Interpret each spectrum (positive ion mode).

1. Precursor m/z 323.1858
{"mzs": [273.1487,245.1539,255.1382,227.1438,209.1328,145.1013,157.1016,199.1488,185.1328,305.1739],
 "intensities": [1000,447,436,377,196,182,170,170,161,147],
 "label": ["C17H21O3+ loss of CH6O2","C16H21O2+ loss of C2H6O3","C17H19O2+ loss of CH8O3","C16H19O+ loss of C2H8O4","C16H17+ loss of C2H10O5","","C12H13+ loss of C6H14O5","C15H19+ loss of C3H8O5","C14H17+ loss of C4H10O5",""]}
Result: C18H27O5+; most likely C18H26O5 as [M+H]+. No structure assigned. RT 33 s.

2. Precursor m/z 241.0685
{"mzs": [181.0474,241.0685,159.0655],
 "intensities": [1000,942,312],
 "label": ["C7H10NaO4+ loss of C2H4O2","C9H14NaO6+ precursor","C7H11O4+ loss of C2H3NaO2"]}
Result: Best structure, with high confidence: triacetin, CC(=O)OCC(COC(C)=O)OC(C)=O (C9H14O6, [M+Na]+). Class: Glycerolipids. RT 35 s.
Ranked candidates for C9H14O6 [M+Na]+: 91% triacetin, CC(=O)OCC(COC(C)=O)OC(C)=O; 9% other

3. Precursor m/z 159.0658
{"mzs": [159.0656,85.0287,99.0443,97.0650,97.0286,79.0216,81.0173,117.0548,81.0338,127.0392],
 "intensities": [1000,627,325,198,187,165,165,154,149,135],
 "label": ["C7H11O4+ precursor","C4H5O2+ loss of C3H6O2","C5H7O2+ loss of C2H4O2","C6H9O+ loss of CH2O3","C5H5O2+ loss of C2H6O2","","","C5H9O3+ loss of C2H2O","C5H5O+ loss of C2H6O3","C6H7O3+ loss of CH4O"]}
Result: The ion is C7H11O4+. Possibly formed in the source. RT 38 s.

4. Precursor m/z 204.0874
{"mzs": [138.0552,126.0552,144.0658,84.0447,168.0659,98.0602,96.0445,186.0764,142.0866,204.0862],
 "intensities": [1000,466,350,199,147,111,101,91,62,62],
 "label": ["C7H8NO2+ loss of CH6O3","C6H8NO2+ loss of C2H6O3","C6H10NO3+ loss of C2H4O2","C4H6NO+ loss of C4H8O4","C8H10NO3+ loss of 2 H2O","C5H8NO+ loss of C3H6O4","C5H6NO+ loss of C3H8O4","C8H12NO4+ loss of H2O","C7H12NO2+ loss of CH2O3","C8H14NO5+ precursor"]}
Result: The ion is C8H14NO5+. Class: Organooxygen compounds. RT 41 s.

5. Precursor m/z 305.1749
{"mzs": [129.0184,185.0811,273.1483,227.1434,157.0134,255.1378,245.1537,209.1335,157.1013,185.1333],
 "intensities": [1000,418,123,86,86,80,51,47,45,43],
 "label": ["C5H5O4+ loss of C13H20","C9H13O4+ loss of C9H12","C17H21O3+ loss of CH4O","C16H19O+ loss of C2H6O3","","C17H19O2+ loss of CH6O2","C16H21O2+ loss of C2H4O2","C16H17+ loss of C2H8O4","C12H13+ loss of C6H12O4","C14H17+ loss of C4H8O4"]}
Result: The ion is C18H25O4+. Another ion of the same compound would help confirm this. RT 44 s.

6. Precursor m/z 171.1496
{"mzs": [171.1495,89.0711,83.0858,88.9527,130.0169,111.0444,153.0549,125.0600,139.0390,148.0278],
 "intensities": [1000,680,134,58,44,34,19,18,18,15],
 "label": ["C9H19N2O+ precursor","C3H9N2O+ loss of C6H10","C6H11+ loss of C3H8N2O","","","","","","",""]}
Result: C9H19N2O+; most likely C9H18N2O as [M+H]+. No structure assigned. RT 44 s.

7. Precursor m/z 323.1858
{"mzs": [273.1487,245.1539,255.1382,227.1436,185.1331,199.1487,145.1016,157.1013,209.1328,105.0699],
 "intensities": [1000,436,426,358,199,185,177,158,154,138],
 "label": ["C17H21O3+ loss of CH6O2","C16H21O2+ loss of C2H6O3","C17H19O2+ loss of CH8O3","C16H19O+ loss of C2H8O4","C14H17+ loss of C4H10O5","C15H19+ loss of C3H8O5","","C12H13+ loss of C6H14O5","C16H17+ loss of C2H10O5","C8H9+"]}
Result: C18H27O5+; most likely C18H26O5 as [M+H]+. No structure assigned. RT 44 s.

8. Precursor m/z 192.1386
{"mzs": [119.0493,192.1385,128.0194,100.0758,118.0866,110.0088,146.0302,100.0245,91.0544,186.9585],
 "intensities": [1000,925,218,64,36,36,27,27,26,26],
 "label": ["C8H7O+ loss of C4H11N","C12H18NO+ precursor","","C5H10NO+ loss of C7H8","","","","","",""]}
Result: The ion is C12H18NO+. Class: Benzene and substituted derivatives. RT 47 s.

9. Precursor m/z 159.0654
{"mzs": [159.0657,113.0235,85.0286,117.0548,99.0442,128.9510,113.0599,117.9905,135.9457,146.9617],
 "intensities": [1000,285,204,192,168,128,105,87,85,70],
 "label": ["C7H11O4+ precursor","C5H5O3+ loss of C2H6O","C4H5O2+ loss of C3H6O2","C5H9O3+ loss of C2H2O","C5H7O2+ loss of C2H4O2","","C6H9O2+ loss of CH2O2","","",""]}
Result: The ion is C7H11O4+. Possibly formed in the source. RT 49 s.

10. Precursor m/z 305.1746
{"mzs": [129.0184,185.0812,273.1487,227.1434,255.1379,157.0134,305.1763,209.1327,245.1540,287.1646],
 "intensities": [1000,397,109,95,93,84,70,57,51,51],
 "label": ["C5H5O4+ loss of C13H20","C9H13O4+ loss of C9H12","C17H21O3+ loss of CH4O","C16H19O+ loss of C2H6O3","C17H19O2+ loss of CH6O2","","C18H25O4+ precursor","C16H17+ loss of C2H8O4","C16H21O2+ loss of C2H4O2","C18H23O3+ loss of H2O"]}
Result: The ion is best explained as C18H25O4+. RT 49 s.

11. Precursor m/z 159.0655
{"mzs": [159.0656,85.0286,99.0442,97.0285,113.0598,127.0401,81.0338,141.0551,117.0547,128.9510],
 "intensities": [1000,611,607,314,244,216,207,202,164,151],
 "label": ["C7H11O4+ precursor","C4H5O2+ loss of C3H6O2","C5H7O2+ loss of C2H4O2","C5H5O2+ loss of C2H6O2","C6H9O2+ loss of CH2O2","C6H7O3+ loss of CH4O","C5H5O+ loss of C2H6O3","C7H9O3+ loss of H2O","C5H9O3+ loss of C2H2O",""]}
Result: The ion is C7H11O4+. RT 55 s.

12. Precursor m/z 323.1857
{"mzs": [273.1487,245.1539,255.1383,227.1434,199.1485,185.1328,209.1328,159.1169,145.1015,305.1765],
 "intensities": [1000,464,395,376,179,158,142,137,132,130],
 "label": ["C17H21O3+ loss of CH6O2","C16H21O2+ loss of C2H6O3","C17H19O2+ loss of CH8O3","C16H19O+ loss of C2H8O4","C15H19+ loss of C3H8O5","C14H17+ loss of C4H10O5","C16H17+ loss of C2H10O5","C12H15+ loss of C6H12O5","",""]}
Result: C18H27O5+; most likely C18H26O5 as [M+H]+. No structure assigned. RT 56 s.

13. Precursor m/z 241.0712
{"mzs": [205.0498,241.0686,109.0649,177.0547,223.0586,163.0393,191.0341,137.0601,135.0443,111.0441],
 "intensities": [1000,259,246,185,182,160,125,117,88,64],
 "label": ["C11H9O4+ loss of 2 H2O","C11H13O6+ precursor","C7H9O+ loss of C4H4O5","C10H9O3+ loss of CH2O2 + H2O","","C9H7O3+ loss of C2H6O3","C10H7O4+ loss of CH6O2","C8H9O2+ loss of C3H4O4","C8H7O2+ loss of C3H6O4","C6H7O2+ loss of C5H6O4"]}
Result: C11H13O6+; most likely C11H12O6 as [M+H]+. No structure assigned. RT 59 s.

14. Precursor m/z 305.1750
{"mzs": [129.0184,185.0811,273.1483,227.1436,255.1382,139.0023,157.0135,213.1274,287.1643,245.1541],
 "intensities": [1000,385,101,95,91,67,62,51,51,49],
 "label": ["C5H5O4+ loss of C13H20","C9H13O4+ loss of C9H12","C17H21O3+ loss of CH4O","C16H19O+ loss of C2H6O3","C17H19O2+ loss of CH6O2","","","C15H17O+ loss of C3H8O3","C18H23O3+ loss of H2O","C16H21O2+ loss of C2H4O2"]}
Result: The ion is C18H25O4+. Another ion of the same compound would help confirm this. RT 59 s.

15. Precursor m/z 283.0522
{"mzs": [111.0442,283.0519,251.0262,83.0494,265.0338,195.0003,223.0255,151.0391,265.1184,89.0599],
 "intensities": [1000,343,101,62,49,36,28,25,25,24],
 "label": ["C6H7O2+ loss of C11H5Cl","C17H12ClO2+ precursor","C16H8ClO+ loss of CH4O","C5H7O+","","","","","",""]}
Result: Formula only (level 4): ion C17H12ClO2+; adduct uncertain. RT 60 s.

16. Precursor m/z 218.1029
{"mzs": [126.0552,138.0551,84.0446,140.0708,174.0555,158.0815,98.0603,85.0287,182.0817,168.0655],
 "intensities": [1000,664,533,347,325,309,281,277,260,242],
 "label": ["C6H8NO2+ loss of C3H8O3","C7H8NO2+ loss of C2H8O3","C4H6NO+ loss of C5H10O4","C7H10NO2+ loss of C2H6O3","","C7H12NO3+ loss of C2H4O2","C5H8NO+ loss of C4H8O4","C4H5O2+ loss of C5H11NO3","C9H12NO3+ loss of 2 H2O","C8H10NO3+ loss of CH6O2"]}
Result: The ion is C9H16NO5+. RT 61 s.

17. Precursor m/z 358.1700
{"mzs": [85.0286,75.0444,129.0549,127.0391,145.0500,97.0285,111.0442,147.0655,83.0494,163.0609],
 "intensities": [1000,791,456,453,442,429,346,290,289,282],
 "label": ["C4H5O2+","C3H7O2+","C6H9O3+","C6H7O3+","C6H9O4+","C5H5O2+","C6H7O2+","C6H11O4+","C5H7O+","C6H11O5+ loss of C7H17NO5"]}
Result: C13H28NO10+; most likely C13H24O10 as [M+NH4]+. No structure assigned. Class: Organooxygen compounds. RT 62 s.

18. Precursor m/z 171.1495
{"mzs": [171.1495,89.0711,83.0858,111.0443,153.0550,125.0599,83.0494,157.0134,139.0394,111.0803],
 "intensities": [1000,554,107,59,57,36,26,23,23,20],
 "label": ["C9H19N2O+ precursor","C3H9N2O+ loss of C6H10","C6H11+ loss of C3H8N2O","","","","C5H7O+ loss of C4H12N2","","",""]}
Result: C9H19N2O+; most likely C9H18N2O as [M+H]+. No structure assigned. RT 62 s.

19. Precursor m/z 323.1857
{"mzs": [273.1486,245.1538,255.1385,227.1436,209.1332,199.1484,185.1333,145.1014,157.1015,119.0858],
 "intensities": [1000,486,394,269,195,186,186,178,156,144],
 "label": ["C17H21O3+ loss of CH6O2","C16H21O2+ loss of C2H6O3","C17H19O2+ loss of CH8O3","C16H19O+ loss of C2H8O4","C16H17+ loss of C2H10O5","C15H19+ loss of C3H8O5","C14H17+ loss of C4H10O5","","C12H13+ loss of C6H14O5","C9H11+"]}
Result: C18H27O5+; most likely C18H26O5 as [M+H]+. No structure assigned. RT 62 s.

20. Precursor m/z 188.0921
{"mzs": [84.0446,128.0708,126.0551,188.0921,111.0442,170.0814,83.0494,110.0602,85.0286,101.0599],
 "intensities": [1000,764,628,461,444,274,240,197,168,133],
 "label": ["C4H6NO+ loss of C4H8O3","C6H10NO2+ loss of C2H4O2","C6H8NO2+ loss of C2H6O2","C8H14NO4+ precursor","C6H7O2+ loss of C2H7NO2","C8H12NO3+ loss of H2O","C5H7O+ loss of C3H7NO3","C6H8NO+ loss of C2H6O3","C4H5O2+ loss of C4H9NO2","C5H9O2+ loss of C3H5NO2"]}
Result: The ion is C8H14NO4+. Class: Organooxygen compounds. Possibly formed in the source. RT 63 s.

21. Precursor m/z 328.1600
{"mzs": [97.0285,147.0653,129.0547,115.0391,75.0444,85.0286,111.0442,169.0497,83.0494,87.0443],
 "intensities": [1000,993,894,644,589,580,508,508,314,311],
 "label": ["C5H5O2+","C6H11O4+ loss of C6H15NO5","C6H9O3+ loss of C6H17NO6","C5H7O3+","C3H7O2+","C4H5O2+","C6H7O2+","C8H9O4+ loss of C4H17NO5","C5H7O+","C4H7O2+"]}
Result: C12H26NO9+; most likely C12H22O9 as [M+NH4]+. No structure assigned. RT 63 s.

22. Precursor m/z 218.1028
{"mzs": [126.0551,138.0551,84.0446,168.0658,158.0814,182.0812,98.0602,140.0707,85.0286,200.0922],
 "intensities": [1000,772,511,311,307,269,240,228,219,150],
 "label": ["C6H8NO2+ loss of C3H8O3","C7H8NO2+ loss of C2H8O3","C4H6NO+ loss of C5H10O4","C8H10NO3+ loss of CH6O2","C7H12NO3+ loss of C2H4O2","C9H12NO3+ loss of 2 H2O","C5H8NO+ loss of C4H8O4","C7H10NO2+ loss of C2H6O3","C4H5O2+ loss of C5H11NO3","C9H14NO4+ loss of H2O"]}
Result: The ion is C9H16NO5+. RT 66 s.

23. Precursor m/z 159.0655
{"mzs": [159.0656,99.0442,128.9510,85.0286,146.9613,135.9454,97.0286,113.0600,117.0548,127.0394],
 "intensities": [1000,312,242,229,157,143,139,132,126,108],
 "label": ["C7H11O4+ precursor","C5H7O2+ loss of C2H4O2","","C4H5O2+ loss of C3H6O2","","","C5H5O2+ loss of C2H6O2","C6H9O2+ loss of CH2O2","C5H9O3+ loss of C2H2O","C6H7O3+ loss of CH4O"]}
Result: The ion is C7H11O4+. Possibly formed in the source. RT 67 s.

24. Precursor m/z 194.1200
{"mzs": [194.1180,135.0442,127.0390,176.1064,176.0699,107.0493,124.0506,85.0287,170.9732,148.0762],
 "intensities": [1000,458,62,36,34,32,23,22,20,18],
 "label": ["C11H16NO2+ precursor","C8H7O2+ loss of C3H9N","","C11H14NO+ loss of H2O","","C7H7O+ loss of C4H9NO","","C4H5O2+ loss of C7H11N","",""]}
Result: The ion is C11H16NO2+. RT 67 s.

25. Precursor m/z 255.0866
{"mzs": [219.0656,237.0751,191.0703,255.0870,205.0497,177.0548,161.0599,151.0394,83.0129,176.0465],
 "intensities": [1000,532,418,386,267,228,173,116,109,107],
 "label": ["C12H11O4+ loss of 2 H2O","C12H13O5+ loss of H2O","C11H11O3+ loss of CH2O2 + H2O","C12H15O6+ precursor","C11H9O4+ loss of CH6O2","C10H9O3+ loss of C2H6O3","C10H9O2+ loss of C2H6O4","C8H7O3+ loss of C4H8O3","C4H3O2+ loss of C8H12O4","C10H8O3+•"]}
Result: C12H15O6+; most likely C12H14O6 as [M+H]+. No structure assigned. RT 67 s.

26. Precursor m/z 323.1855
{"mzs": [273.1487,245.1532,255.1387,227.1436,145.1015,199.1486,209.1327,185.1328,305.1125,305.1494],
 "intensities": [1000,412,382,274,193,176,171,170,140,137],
 "label": ["C17H21O3+ loss of CH6O2","C16H21O2+ loss of C2H6O3","C17H19O2+ loss of CH8O3","C16H19O+ loss of C2H8O4","","C15H19+ loss of C3H8O5","C16H17+ loss of C2H10O5","C14H17+ loss of C4H10O5","",""]}
Result: C18H27O5+; most likely C18H26O5 as [M+H]+. No structure assigned. RT 68 s.

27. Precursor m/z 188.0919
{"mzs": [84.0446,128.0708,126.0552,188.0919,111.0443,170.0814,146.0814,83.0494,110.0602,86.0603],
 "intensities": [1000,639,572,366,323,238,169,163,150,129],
 "label": ["C4H6NO+ loss of C4H8O3","C6H10NO2+ loss of C2H4O2","C6H8NO2+ loss of C2H6O2","C8H14NO4+ precursor","C6H7O2+ loss of C2H7NO2","C8H12NO3+ loss of H2O","C6H12NO3+ loss of C2H2O","C5H7O+ loss of C3H7NO3","C6H8NO+ loss of C2H6O3","C4H8NO+ loss of C4H6O3"]}
Result: The ion is C8H14NO4+. Class: Organooxygen compounds. RT 69 s.

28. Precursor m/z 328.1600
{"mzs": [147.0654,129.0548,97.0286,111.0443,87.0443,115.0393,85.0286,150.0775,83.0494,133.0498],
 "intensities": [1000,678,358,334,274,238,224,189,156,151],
 "label": ["C6H11O4+ loss of C6H15NO5","C6H9O3+ loss of C6H17NO6","C5H5O2+","C6H7O2+","C4H7O2+","C5H7O3+","C4H5O2+","","C5H7O+","C5H9O4+ loss of C7H17NO5"]}
Result: C12H26NO9+; most likely C12H22O9 as [M+NH4]+. No structure assigned. Class: Organooxygen compounds. RT 69 s.

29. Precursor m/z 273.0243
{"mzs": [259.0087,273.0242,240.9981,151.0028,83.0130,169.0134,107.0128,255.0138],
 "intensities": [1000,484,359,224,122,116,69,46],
 "label": ["C9H7O9+ loss of CH2","C10H9O9+ precursor","C9H5O8+ loss of CH4O","","C4H3O2+ loss of C6H6O7","C7H5O5+ loss of C3H4O4","","C10H7O8+ loss of H2O"]}
Result: Tentative composition C10H9O9+. Another ion of the same compound would help confirm this. RT 70 s.

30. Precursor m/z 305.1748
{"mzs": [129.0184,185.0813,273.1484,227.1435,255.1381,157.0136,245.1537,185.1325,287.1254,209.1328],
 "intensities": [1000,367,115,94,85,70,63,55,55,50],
 "label": ["C5H5O4+ loss of C13H20","C9H13O4+ loss of C9H12","C17H21O3+ loss of CH4O","C16H19O+ loss of C2H6O3","C17H19O2+ loss of CH6O2","","C16H21O2+ loss of C2H4O2","C14H17+ loss of C4H8O4","","C16H17+ loss of C2H8O4"]}
Result: The ion is C18H25O4+. Another ion of the same compound would help confirm this. RT 72 s.

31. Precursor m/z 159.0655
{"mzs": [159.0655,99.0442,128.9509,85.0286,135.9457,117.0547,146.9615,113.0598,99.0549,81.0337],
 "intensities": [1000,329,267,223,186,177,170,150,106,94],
 "label": ["C7H11O4+ precursor","C5H7O2+ loss of C2H4O2","","C4H5O2+ loss of C3H6O2","","C5H9O3+ loss of C2H2O","","C6H9O2+ loss of CH2O2","","C5H5O+ loss of C2H6O3"]}
Result: The ion is C7H11O4+. Possibly formed in the source. RT 72 s.

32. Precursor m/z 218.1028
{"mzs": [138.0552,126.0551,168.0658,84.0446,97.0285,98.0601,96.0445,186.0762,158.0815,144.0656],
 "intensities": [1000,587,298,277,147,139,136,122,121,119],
 "label": ["C7H8NO2+ loss of C2H8O3","C6H8NO2+ loss of C3H8O3","C8H10NO3+ loss of CH6O2","C4H6NO+ loss of C5H10O4","C5H5O2+ loss of C4H11NO3","C5H8NO+ loss of C4H8O4","C5H6NO+ loss of C4H10O4","C8H12NO4+ loss of CH4O","C7H12NO3+ loss of C2H4O2","C6H10NO3+ loss of C3H6O2"]}
Result: The ion is C9H16NO5+. RT 72 s.

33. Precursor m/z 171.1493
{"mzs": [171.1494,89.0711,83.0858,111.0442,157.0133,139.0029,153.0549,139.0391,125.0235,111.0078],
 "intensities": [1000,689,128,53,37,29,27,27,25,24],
 "label": ["C9H19N2O+ precursor","C3H9N2O+ loss of C6H10","C6H11+ loss of C3H8N2O","","","","","","",""]}
Result: C9H19N2O+; most likely C9H18N2O as [M+H]+. No structure assigned. RT 73 s.

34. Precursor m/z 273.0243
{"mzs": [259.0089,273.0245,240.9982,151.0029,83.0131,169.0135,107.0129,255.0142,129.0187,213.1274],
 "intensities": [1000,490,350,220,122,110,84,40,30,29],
 "label": ["C9H7O9+ loss of CH2","C10H9O9+ precursor","C9H5O8+ loss of CH4O","","C4H3O2+ loss of C6H6O7","C7H5O5+ loss of C3H4O4","","C10H7O8+ loss of H2O","",""]}
Result: The ion is C10H9O9+. Another ion of the same compound would help confirm this. RT 76 s.

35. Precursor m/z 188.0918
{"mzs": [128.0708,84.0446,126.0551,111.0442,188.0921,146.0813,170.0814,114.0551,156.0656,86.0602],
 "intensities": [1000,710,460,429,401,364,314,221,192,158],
 "label": ["C6H10NO2+ loss of C2H4O2","C4H6NO+ loss of C4H8O3","C6H8NO2+ loss of C2H6O2","C6H7O2+ loss of C2H7NO2","C8H14NO4+ precursor","C6H12NO3+ loss of C2H2O","C8H12NO3+ loss of H2O","C5H8NO2+ loss of C3H6O2","C7H10NO3+ loss of CH4O","C4H8NO+ loss of C4H6O3"]}
Result: The ion is C8H14NO4+. Class: Organooxygen compounds. RT 77 s.

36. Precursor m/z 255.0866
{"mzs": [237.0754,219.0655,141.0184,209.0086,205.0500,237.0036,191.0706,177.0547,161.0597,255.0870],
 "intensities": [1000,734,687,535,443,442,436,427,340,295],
 "label": ["C12H13O5+ loss of H2O","C12H11O4+ loss of 2 H2O","C6H5O4+ loss of C6H10O2","","C11H9O4+ loss of CH6O2","","C11H11O3+ loss of CH2O2 + H2O","C10H9O3+ loss of C2H6O3","C10H9O2+ loss of C2H6O4","C12H15O6+ precursor"]}
Result: C12H15O6+; most likely C12H14O6 as [M+H]+. No structure assigned. RT 78 s.

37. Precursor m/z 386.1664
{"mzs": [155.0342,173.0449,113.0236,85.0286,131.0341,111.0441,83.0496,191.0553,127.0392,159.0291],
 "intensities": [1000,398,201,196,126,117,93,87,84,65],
 "label": ["C7H7O4+","C7H9O5+","C5H5O3+","C4H5O2+","C5H7O4+","C6H7O2+","C5H7O+","C7H11O6+ loss of C7H17NO5","C6H7O3+","C6H7O5+"]}
Result: C14H28NO11+; most likely C14H24O11 as [M+NH4]+. No structure assigned. Class: Organooxygen compounds. RT 82 s.

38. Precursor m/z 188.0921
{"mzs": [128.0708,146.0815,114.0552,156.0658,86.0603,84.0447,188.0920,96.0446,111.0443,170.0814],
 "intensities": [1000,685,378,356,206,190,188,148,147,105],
 "label": ["C6H10NO2+ loss of C2H4O2","C6H12NO3+ loss of C2H2O","C5H8NO2+ loss of C3H6O2","C7H10NO3+ loss of CH4O","C4H8NO+ loss of C4H6O3","C4H6NO+ loss of C4H8O3","C8H14NO4+ precursor","C5H6NO+ loss of C3H8O3","C6H7O2+ loss of C2H7NO2","C8H12NO3+ loss of H2O"]}
Result: The ion is C8H14NO4+. Class: Organooxygen compounds. RT 83 s.

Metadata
Source given for the study: environmental samples
Mass spectrometer: Q Exactive
Preparation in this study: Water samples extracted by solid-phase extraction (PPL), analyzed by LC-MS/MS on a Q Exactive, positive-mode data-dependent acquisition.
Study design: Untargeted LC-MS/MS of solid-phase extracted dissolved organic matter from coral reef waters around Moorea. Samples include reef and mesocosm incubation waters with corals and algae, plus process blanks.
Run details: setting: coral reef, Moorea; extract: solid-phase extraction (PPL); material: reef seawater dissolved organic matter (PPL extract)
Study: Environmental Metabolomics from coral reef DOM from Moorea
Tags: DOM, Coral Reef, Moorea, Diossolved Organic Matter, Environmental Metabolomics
